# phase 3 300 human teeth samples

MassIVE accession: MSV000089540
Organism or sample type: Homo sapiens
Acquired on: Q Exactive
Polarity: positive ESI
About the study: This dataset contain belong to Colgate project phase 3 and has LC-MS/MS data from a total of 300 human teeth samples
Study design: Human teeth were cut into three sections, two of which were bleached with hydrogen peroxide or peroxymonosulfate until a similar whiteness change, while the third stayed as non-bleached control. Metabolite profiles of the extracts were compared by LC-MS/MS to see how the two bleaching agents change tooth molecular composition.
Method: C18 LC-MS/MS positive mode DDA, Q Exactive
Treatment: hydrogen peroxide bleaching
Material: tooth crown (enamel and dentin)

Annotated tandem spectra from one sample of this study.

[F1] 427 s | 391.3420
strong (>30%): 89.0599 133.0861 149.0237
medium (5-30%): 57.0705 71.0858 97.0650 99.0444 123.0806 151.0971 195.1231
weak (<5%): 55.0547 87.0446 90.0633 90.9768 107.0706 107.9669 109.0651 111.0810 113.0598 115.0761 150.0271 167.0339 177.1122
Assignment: C22H47O5+; most likely C22H46O5 as [M+H]+. No structure assigned. Class: Organooxygen compounds.
Candidates for C22H46O5 [M+H]+, with the chance of each: 2-[2-[2-(2-tetradecoxyethoxy)ethoxy]ethoxy]ethanol, CCCCCCCCCCCCCCOCCOCCOCCOCCO, p=0.49 | something else, p=0.51
Annotated peaks: 57.0705 C4H9+ | 71.0858 C5H11+ | 97.0650 C6H9O+ | 99.0444 C5H7O2+ | 113.0598 C6H9O2+ | 151.0971 C6H15O4+ | 195.1231 C8H19O5+

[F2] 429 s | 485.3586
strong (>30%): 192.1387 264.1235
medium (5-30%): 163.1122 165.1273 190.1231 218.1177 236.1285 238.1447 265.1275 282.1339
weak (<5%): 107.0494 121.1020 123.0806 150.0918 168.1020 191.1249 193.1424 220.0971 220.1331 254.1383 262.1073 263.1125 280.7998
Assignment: No annotation.

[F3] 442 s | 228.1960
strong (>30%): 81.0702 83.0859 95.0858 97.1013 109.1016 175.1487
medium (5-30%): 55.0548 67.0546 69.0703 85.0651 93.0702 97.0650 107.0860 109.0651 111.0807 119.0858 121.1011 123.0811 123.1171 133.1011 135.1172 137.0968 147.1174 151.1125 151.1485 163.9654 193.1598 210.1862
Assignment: Ion formula C13H26NO2+; adduct and structure open. Class: Fatty Acyls.
Annotated peaks: 55.0548 C4H7+ | 67.0546 C5H7+ | 69.0703 C5H9+ | 81.0702 C6H9+ | 83.0859 C6H11+ | 85.0651 C5H9O+ | 93.0702 C7H9+ | 95.0858 C7H11+ | 97.0650 C6H9O+ | 97.1013 C7H13+ | 107.0860 C8H11+ | 109.0651 C7H9O+ | 109.1016 C8H13+ | 111.0807 C7H11O+ | 119.0858 C9H11+ | 121.1011 C9H13+ | 123.1171 C9H15+ | 133.1011 C10H13+ loss of C3H13NO2 | 135.1172 C10H15+ loss of C3H11NO2 | 147.1174 C11H15+ loss of C2H11NO2 | 151.1125 C10H15O+ loss of C3H11NO | 151.1485 C11H19+ loss of C2H7NO2 | 175.1487 C13H19+ loss of 2 H2O + NH3 | 193.1598 C13H21O+ loss of H2O + NH3 | 210.1862 C13H24NO+ loss of H2O

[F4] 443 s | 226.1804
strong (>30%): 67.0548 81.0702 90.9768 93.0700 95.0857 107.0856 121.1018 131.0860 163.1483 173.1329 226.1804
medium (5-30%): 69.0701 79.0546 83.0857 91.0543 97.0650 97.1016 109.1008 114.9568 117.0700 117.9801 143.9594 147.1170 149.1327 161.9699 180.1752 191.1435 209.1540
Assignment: Ion formula C13H24NO2+; adduct and structure open.
Annotated peaks: 67.0548 C5H7+ | 69.0701 C5H9+ | 79.0546 C6H7+ | 81.0702 C6H9+ | 83.0857 C6H11+ | 91.0543 C7H7+ | 93.0700 C7H9+ | 95.0857 C7H11+ | 97.0650 C6H9O+ | 97.1016 C7H13+ | 107.0856 C8H11+ | 109.1008 C8H13+ | 117.0700 C9H9+ | 121.1018 C9H13+ | 131.0860 C10H11+ loss of C3H13NO2 | 147.1170 C11H15+ loss of C2H9NO2 | 149.1327 C11H17+ loss of C2H7NO2 | 163.1483 C12H19+ loss of CH5NO2 | 173.1329 C13H17+ loss of 2 H2O + NH3 | 180.1752 C12H22N+ loss of CH2O2 | 191.1435 C13H19O+ loss of H2O + NH3 | 209.1540 C13H21O2+ loss of NH3 | 226.1804 precursor

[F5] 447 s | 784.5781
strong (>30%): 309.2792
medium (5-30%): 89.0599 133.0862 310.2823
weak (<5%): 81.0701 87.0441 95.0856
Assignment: C40H82NO13+; most likely C40H78O13 as [M+NH4]+. No structure assigned.
Candidates for C40H78O13 [M+NH4]+, with the chance of each: CCCCCCCCC=CCCCCCCCC(=O)OCCOCCOCCOCCOCCOCCOCCOCCOCCOCCOCCO (in silico), p=0.20 | something else, p=0.80
Annotated peaks: 89.0599 C4H9O2+ | 133.0862 C6H13O3+ | 309.2792 C20H37O2+

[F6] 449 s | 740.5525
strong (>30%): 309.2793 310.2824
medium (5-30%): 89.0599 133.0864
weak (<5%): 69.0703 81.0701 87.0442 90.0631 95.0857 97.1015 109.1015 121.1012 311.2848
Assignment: C38H78NO12+; most likely C38H74O12 as [M+NH4]+. No structure assigned.
Candidates for C38H74O12 [M+NH4]+, with the chance of each: CCCCCCCCC=CCCCCCCCC(=O)OCCOCCOCCOCCOCCOCCOCCOCCOCCOCCO (in silico), p=0.22 | something else, p=0.78
Annotated peaks: 89.0599 C4H9O2+ | 133.0864 C6H13O3+ | 309.2793 C20H37O2+

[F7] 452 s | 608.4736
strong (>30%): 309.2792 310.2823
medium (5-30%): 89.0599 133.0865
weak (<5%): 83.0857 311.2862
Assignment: C32H66NO9+; most likely C32H62O9 as [M+NH4]+. No structure assigned. Class: Fatty Acyls.
Candidates for C32H62O9 [M+NH4]+, with the chance of each: CCCCCCCCC=CCCCCCCCC(=O)OCCOCCOCCOCCOCCOCCOCCO (in silico), p=0.17 | something else, p=0.83
Annotated peaks: 309.2792 C20H37O2+

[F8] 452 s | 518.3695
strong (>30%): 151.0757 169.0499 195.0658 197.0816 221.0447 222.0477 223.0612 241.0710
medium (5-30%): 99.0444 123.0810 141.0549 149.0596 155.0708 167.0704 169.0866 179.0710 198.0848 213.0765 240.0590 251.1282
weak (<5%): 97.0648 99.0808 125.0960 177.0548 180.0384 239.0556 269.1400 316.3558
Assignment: C27H52NO8+; most likely C27H48O8 as [M+NH4]+. No structure assigned.
Annotated peaks: 97.0648 C6H9O+ | 99.0444 C5H7O2+ | 99.0808 C6H11O+ | 125.0960 C8H13O+ | 141.0549 C7H9O3+ | 149.0596 C9H9O2+ | 151.0757 C9H11O2+ | 155.0708 C8H11O3+ | 167.0704 C9H11O3+ | 169.0499 C8H9O4+ | 169.0866 C9H13O3+ | 177.0548 C10H9O3+ | 179.0710 C10H11O3+ | 195.0658 C10H11O4+ | 197.0816 C10H13O4+ | 213.0765 C10H13O5+ | 221.0447 C11H9O5+ | 223.0612 C11H11O5+ | 239.0556 C11H11O6+ | 241.0710 C11H13O6+ | 251.1282 C14H19O4+ | 269.1400 C14H21O5+

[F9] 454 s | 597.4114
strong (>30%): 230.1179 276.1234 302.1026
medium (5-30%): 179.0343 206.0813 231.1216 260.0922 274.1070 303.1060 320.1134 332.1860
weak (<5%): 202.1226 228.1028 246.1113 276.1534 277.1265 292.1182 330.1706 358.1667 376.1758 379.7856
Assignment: No annotation.

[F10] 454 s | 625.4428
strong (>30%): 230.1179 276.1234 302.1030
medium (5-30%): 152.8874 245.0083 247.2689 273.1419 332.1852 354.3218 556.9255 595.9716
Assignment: Unassigned.

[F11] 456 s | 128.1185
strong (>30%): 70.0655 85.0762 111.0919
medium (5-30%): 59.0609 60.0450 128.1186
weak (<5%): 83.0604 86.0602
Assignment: Ion formula C6H14N3+; adduct and structure open.
Candidates for C6H13N3 [M+H]+, with the chance of each: 2-(2-methyl-4,5-dihydroimidazol-1-yl)ethanamine, CC1=NCCN1CCN, p=0.10 | something else, p=0.90
Annotated peaks: 59.0609 C2H7N2+ loss of C4H7N | 70.0655 C4H8N+ loss of C2H6N2 | 83.0604 C4H7N2+ loss of C2H7N | 85.0762 C4H9N2+ loss of C2H5N | 111.0919 C6H11N2+ loss of NH3 | 128.1186 precursor

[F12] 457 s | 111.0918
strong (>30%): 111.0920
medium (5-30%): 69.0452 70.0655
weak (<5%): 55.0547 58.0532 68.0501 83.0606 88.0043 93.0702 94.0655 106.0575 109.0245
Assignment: Ion formula C6H11N2+; adduct and structure open.
Annotated peaks: 55.0547 C4H7+ loss of C2H4N2 | 68.0501 C4H6N+ loss of C2H5N | 69.0452 C3H5N2+ loss of C3H6 | 70.0655 C4H8N+ loss of C2H3N | 83.0606 C4H7N2+ loss of C2H4 | 94.0655 C6H8N+ loss of NH3 | 111.0920 precursor

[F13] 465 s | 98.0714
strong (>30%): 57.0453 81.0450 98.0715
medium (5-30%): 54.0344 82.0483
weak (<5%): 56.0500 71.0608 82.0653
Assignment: Ion formula C4H8N3+; adduct and structure open.
Annotated peaks: 54.0344 C3H4N+ loss of CH4N2 | 57.0453 C2H5N2+ loss of C2H3N | 71.0608 C3H7N2+ loss of HCN | 81.0450 C4H5N2+ loss of NH3 | 98.0715 precursor

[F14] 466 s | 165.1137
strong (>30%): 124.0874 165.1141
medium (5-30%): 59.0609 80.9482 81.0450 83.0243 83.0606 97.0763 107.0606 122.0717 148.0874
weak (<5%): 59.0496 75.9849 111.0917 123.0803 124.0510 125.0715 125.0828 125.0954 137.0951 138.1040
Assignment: Ion formula C8H13N4+; adduct and structure open.
Annotated peaks: 59.0609 C2H7N2+ | 81.0450 C4H5N2+ loss of C4H8N2 | 83.0606 C4H7N2+ loss of C4H6N2 | 97.0763 C5H9N2+ loss of C3H4N2 | 107.0606 C6H7N2+ loss of C2H6N2 | 122.0717 C6H8N3+ loss of C2H5N | 124.0874 C6H10N3+ loss of C2H3N | 125.0828 C5H9N4+ loss of C3H4 | 148.0874 C8H10N3+ loss of NH3 | 165.1141 precursor

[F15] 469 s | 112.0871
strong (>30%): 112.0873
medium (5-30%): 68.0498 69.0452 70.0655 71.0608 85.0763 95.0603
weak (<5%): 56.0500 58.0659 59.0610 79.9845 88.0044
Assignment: Ion formula C5H10N3+; adduct and structure open.
Annotated peaks: 56.0500 C3H6N+ loss of C2H4N2 | 58.0659 C3H8N+ loss of C2H2N2 | 59.0610 C2H7N2+ loss of C3H3N | 68.0498 C4H6N+ loss of CH4N2 | 69.0452 C3H5N2+ loss of C2H5N | 70.0655 C4H8N+ loss of CH2N2 | 71.0608 C3H7N2+ loss of C2H3N | 85.0763 C4H9N2+ loss of HCN | 95.0603 C5H7N2+ loss of NH3 | 112.0873 precursor

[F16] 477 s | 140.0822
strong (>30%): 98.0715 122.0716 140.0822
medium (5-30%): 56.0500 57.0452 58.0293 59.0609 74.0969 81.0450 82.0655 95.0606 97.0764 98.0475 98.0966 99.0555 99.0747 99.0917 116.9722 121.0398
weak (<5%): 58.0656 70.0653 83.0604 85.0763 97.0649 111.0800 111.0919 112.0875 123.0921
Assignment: C6H10N3O+; most likely C6H9N3O as [M+H]+. No structure assigned.
Annotated peaks: 56.0500 C3H6N+ loss of C3H4N2O | 57.0452 C2H5N2+ loss of C4H5NO | 58.0293 C2H4NO+ loss of C4H6N2 | 58.0656 C3H8N+ loss of C3H2N2O | 59.0609 C2H7N2+ loss of C4H3NO | 70.0653 C4H8N+ loss of C2H2N2O | 81.0450 C4H5N2+ loss of C2H5NO | 82.0655 C5H8N+ loss of CH2N2O | 95.0606 C5H7N2+ loss of CH3NO | 97.0764 C5H9N2+ loss of HNCO | 98.0715 C4H8N3+ loss of C2H2O | 99.0555 C4H7N2O+ loss of C2H3N | 112.0875 C5H10N3+ loss of CO | 122.0716 C6H8N3+ loss of H2O | 140.0822 precursor

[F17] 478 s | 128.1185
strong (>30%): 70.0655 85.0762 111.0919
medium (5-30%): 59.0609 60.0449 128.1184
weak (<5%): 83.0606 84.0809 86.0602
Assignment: Ion formula C6H14N3+; adduct and structure open.
Candidates for C6H13N3 [M+H]+, with the chance of each: 2-(2-methyl-4,5-dihydroimidazol-1-yl)ethanamine, CC1=NCCN1CCN, p=0.10 | something else, p=0.90
Annotated peaks: 59.0609 C2H7N2+ loss of C4H7N | 70.0655 C4H8N+ loss of C2H6N2 | 85.0762 C4H9N2+ loss of C2H5N | 111.0919 C6H11N2+ loss of NH3 | 128.1184 precursor

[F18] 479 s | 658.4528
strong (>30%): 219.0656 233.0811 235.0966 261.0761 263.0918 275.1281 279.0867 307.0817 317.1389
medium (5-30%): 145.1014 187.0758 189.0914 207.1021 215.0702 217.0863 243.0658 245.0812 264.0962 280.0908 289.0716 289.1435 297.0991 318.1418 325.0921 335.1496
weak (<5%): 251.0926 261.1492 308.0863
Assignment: No confident match or formula.

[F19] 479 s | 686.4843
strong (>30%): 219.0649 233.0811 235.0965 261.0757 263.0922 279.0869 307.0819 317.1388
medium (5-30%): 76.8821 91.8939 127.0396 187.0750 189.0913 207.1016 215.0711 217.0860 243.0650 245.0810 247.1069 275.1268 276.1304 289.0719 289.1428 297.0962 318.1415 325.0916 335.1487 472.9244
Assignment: No annotation.

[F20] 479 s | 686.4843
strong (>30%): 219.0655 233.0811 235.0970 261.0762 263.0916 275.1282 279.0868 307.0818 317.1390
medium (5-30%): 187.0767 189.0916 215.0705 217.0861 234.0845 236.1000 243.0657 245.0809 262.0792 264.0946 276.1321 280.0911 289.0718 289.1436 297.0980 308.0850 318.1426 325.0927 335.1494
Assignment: No confident match or formula.

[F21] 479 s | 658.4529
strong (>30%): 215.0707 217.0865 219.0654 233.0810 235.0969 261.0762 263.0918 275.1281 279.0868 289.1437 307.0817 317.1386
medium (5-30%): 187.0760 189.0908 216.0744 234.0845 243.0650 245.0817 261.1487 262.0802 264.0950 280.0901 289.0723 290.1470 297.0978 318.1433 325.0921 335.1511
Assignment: Not annotated.

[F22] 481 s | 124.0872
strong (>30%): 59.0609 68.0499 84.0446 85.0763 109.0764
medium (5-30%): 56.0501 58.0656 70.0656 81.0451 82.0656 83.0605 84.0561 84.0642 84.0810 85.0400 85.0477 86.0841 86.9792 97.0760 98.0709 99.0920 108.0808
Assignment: Ion formula C6H10N3+; adduct and structure open.
Annotated peaks: 56.0501 C3H6N+ loss of C3H4N2 | 58.0656 C3H8N+ loss of C3H2N2 | 59.0609 C2H7N2+ loss of C4H3N | 68.0499 C4H6N+ loss of C2H4N2 | 70.0656 C4H8N+ loss of C2H2N2 | 81.0451 C4H5N2+ loss of C2H5N | 82.0656 C5H8N+ loss of CH2N2 | 83.0605 C4H7N2+ loss of C2H3N | 84.0561 C3H6N3+ loss of C3H4 | 84.0810 C5H10N+ loss of CN2 | 85.0763 C4H9N2+ loss of C2HN | 97.0760 C5H9N2+ loss of HCN | 98.0709 C4H8N3+ loss of C2H2
